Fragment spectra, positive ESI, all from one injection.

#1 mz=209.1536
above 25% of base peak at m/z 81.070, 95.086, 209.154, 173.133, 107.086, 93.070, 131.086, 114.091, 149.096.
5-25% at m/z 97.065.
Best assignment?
The ion is C13H21O2+. Retention 11.5 min.
Peaks:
  m/z 209.154 C13H21O2+ (precursor)
  m/z 173.133 C13H17+ loss of 2 H2O
  m/z 149.096 C10H13O+ loss of C3H8O
  m/z 131.086 C10H11+ loss of C3H10O2
  m/z 107.086 C8H11+ loss of C5H10O2
  m/z 97.065 C6H9O+ loss of C7H12O
  m/z 95.086 C7H11+ loss of C6H10O2
  m/z 93.070 C7H9+ loss of C6H12O2
  m/z 81.070 C6H9+ loss of C7H12O2

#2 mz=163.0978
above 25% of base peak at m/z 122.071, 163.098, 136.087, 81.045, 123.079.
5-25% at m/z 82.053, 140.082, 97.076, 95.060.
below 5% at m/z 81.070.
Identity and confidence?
The ion is C8H11N4+. Retention 11.5 min.
Peaks:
  m/z 163.098 C8H11N4+ (precursor)
  m/z 136.087 C7H10N3+ loss of HCN
  m/z 123.079 C6H9N3+•
  m/z 122.071 C6H8N3+ loss of C2H3N
  m/z 97.076 C5H9N2+ loss of C3H2N2
  m/z 95.060 C5H7N2+ loss of C3H4N2
  m/z 81.045 C4H5N2+ loss of C4H6N2

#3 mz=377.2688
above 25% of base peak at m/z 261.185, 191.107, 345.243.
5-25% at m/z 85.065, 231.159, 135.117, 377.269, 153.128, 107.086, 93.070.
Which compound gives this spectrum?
The ion is C23H37O4+. Retention 11.5 min.
Peaks:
  m/z 377.269 C23H37O4+ (precursor)
  m/z 345.243 C22H33O3+ loss of CH4O
  m/z 261.185 C17H25O2+ loss of C6H12O2
  m/z 231.159 C12H23O4+ loss of C11H14
  m/z 191.107 C12H15O2+ loss of C11H22O2
  m/z 153.128 C10H17O+
  m/z 135.117 C10H15+
  m/z 107.086 C8H11+
  m/z 93.070 C7H9+
  m/z 85.065 C5H9O+

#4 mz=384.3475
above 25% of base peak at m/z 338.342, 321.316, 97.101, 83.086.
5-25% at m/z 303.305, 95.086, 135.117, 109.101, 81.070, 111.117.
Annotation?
Likely formula C23H45NO3 ([M+H]+, ion C23H46NO3+). Retention 11.6 min.
Peaks:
  m/z 338.342 C22H44NO+ loss of CH2O2
  m/z 321.316 C22H41O+ loss of CH5NO2
  m/z 303.305 C22H39+ loss of CH7NO3
  m/z 135.117 C10H15+
  m/z 111.117 C8H15+
  m/z 109.101 C8H13+
  m/z 97.101 C7H13+
  m/z 95.086 C7H11+
  m/z 83.086 C6H11+
  m/z 81.070 C6H9+
Structure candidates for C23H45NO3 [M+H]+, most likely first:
  23-amino-23-oxotricosanoic acid, NC(=O)CCCCCCCCCCCCCCCCCCCCCC(=O)O (14%)
  none of these (86%)

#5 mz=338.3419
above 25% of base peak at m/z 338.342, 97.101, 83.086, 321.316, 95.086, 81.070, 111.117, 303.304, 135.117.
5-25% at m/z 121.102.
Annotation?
The ion is C22H44NO+. Class: Fatty Acyls. Retention 11.6 min.
Peaks:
  m/z 338.342 C22H44NO+ (precursor)
  m/z 321.316 C22H41O+ loss of NH3
  m/z 303.304 C22H39+ loss of H2O + NH3
  m/z 135.117 C10H15+
  m/z 121.102 C9H13+
  m/z 111.117 C8H15+
  m/z 97.101 C7H13+
  m/z 95.086 C7H11+
  m/z 83.086 C6H11+
  m/z 81.070 C6H9+

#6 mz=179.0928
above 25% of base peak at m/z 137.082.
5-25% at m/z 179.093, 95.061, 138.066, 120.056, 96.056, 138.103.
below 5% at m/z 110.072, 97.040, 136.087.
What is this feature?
The ion is C8H11N4O+. Retention 11.6 min.
Peaks:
  m/z 179.093 C8H11N4O+ (precursor)
  m/z 138.066 C6H8N3O+ loss of C2H3N
  m/z 137.082 C6H9N4+ loss of C2H2O
  m/z 136.087 C7H10N3+ loss of HNCO
  m/z 120.056 C6H6N3+ loss of C2H5NO
  m/z 110.072 C5H8N3+ loss of C3H3NO
  m/z 97.040 C4H5N2O+ loss of C4H6N2
  m/z 96.056 C4H6N3+ loss of C4H5NO
  m/z 95.061 C5H7N2+ loss of C3H4N2O

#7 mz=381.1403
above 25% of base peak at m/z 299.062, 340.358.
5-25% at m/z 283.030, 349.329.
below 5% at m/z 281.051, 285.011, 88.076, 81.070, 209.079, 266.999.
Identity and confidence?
No annotation. Retention 11.6 min.

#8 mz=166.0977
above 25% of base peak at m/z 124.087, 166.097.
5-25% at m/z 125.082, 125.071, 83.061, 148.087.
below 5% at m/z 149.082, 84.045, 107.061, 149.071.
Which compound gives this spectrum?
Likely formula C8H11N3O ([M+H]+, ion C8H12N3O+). Retention 11.9 min.
Peaks:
  m/z 166.097 C8H12N3O+ (precursor)
  m/z 148.087 C8H10N3+ loss of H2O
  m/z 125.071 C6H9N2O+ loss of C2H3N
  m/z 124.087 C6H10N3+ loss of C2H2O
  m/z 83.061 C4H7N2+ loss of C4H5NO
Structure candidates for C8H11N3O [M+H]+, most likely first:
  N-(2,5-dimethylpyrimidin-4-yl)acetamide, CC(=O)Nc1nc(C)ncc1C (in silico) (9%)
  CC(=O)Nc1cnc(C)nc1C (in silico) (4%)
  CC(=O)Nc1nc(C)cnc1C (in silico) (4%)
  none of these (83%)

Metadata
Source given for the study: environmental samples
Mass spectrometer: Q Exactive
Sample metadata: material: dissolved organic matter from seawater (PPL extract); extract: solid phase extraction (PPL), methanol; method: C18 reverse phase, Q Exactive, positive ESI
Project: Lab ETNP 2017 and 2018
